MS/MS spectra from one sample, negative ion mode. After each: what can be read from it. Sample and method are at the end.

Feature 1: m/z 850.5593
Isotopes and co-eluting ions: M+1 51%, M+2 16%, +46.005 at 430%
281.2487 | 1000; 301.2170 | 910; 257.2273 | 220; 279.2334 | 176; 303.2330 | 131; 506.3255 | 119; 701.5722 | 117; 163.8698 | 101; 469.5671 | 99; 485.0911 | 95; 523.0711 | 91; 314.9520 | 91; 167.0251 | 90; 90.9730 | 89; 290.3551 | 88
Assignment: Likely formula C46H80NO8P ([M+HCOO]-, ion C47H81NO10P-). Elutes at 10.6 min. CE 30.
Annotated peaks: 701.5722 C44H77O6-; 506.3255 C25H49NO7P-; 303.2330 C20H31O2-; 301.2170 C20H29O2-; 281.2487 C18H33O2-; 279.2334 C18H31O2-; 257.2273 C19H29-

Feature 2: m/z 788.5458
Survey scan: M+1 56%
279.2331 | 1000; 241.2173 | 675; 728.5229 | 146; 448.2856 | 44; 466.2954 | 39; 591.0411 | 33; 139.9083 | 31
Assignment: Level 3: PC 15:0_18:2 | C41H78NO8P | [M+HCOO]-. Elutes at 10.6 min. CE 30.
Annotated peaks: 728.5229 C40H75NO8P- loss of C2H4O2; 279.2331 C18H31O2-; 241.2173 C15H29O2-

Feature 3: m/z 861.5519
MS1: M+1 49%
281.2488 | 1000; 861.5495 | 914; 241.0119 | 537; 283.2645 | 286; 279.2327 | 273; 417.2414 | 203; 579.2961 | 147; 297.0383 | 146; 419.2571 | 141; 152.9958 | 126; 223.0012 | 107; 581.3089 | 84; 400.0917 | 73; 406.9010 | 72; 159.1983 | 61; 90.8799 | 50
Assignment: Fragments are those of a phosphatidylinositol. Mass fits PI 18:1_18:1, C45H83O13P, as [M-H]-. Elutes at 10.6 min. CE 30.
Annotated peaks: 861.5495 precursor; 581.3089 C27H50O11P-; 579.2961 C27H48O11P-; 419.2571 C21H40O6P-; 417.2414 C21H38O6P-; 297.0383 C9H14O9P-; 283.2645 C18H35O2-; 281.2488 C18H33O2-; 279.2327 C18H31O2-; 241.0119 C6H10O8P-; 223.0012 C6H8O7P-; 152.9958 C3H6O5P-

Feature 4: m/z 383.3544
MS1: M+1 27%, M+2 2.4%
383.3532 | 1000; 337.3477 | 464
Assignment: Ion formula C24H47O3-; adduct and structure open. Likely class: Fatty Acyls. Elutes at 10.6 min. CE 30.
Annotated peaks: 383.3532 precursor; 337.3477 C23H45O- loss of CH2O2

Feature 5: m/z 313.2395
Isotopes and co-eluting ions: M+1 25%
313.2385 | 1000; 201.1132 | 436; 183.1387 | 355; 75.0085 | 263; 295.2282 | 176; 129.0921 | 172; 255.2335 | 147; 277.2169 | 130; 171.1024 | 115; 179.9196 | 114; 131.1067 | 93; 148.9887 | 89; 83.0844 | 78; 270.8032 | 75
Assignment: Ion formula C18H33O4-; adduct and structure open. Likely class: Fatty Acyls. Elutes at 10.6 min. CE 30.
Annotated peaks: 313.2385 precursor; 295.2282 C18H31O3- loss of H2O; 277.2169 C18H29O2- loss of 2 H2O; 255.2335 C16H31O2- loss of C2H2O2; 201.1132 C10H17O4-; 183.1387 C11H19O2-; 171.1024 C9H15O3-; 129.0921 C7H13O2-; 75.0085 C2H3O3-

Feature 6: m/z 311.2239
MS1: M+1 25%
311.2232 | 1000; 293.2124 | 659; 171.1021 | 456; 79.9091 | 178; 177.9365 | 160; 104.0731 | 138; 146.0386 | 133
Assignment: Ion formula C18H31O4-; adduct and structure open. Possibly formed in the source. Elutes at 10.6 min. CE 30.
Annotated peaks: 311.2232 precursor; 293.2124 C18H29O3- loss of H2O; 171.1021 C9H15O3-

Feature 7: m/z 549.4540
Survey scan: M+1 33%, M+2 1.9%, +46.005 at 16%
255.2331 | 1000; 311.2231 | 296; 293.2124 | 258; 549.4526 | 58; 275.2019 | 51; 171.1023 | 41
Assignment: Ion formula C34H61O5-; adduct and structure open. Elutes at 10.6 min. CE 30.
Annotated peaks: 549.4526 precursor; 311.2231 C18H31O4-; 293.2124 C18H29O3-; 275.2019 C18H27O2-; 255.2331 C16H31O2-; 171.1023 C9H15O3-

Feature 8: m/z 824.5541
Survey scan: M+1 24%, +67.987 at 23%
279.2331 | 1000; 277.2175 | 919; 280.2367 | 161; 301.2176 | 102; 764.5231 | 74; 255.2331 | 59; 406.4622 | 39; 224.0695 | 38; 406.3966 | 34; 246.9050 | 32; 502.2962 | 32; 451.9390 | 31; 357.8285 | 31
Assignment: Unknown. Elutes at 10.6 min. CE 30.

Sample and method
Source: Helicoverpa armigera
Acquired on: Thermo Fusion Tribrid Orbitrap
Medium: artificial diet
Time: mid response (12-24 h)
Method: negative mode
Material: whole larvae
Treatment: artificial diet (control)
Sample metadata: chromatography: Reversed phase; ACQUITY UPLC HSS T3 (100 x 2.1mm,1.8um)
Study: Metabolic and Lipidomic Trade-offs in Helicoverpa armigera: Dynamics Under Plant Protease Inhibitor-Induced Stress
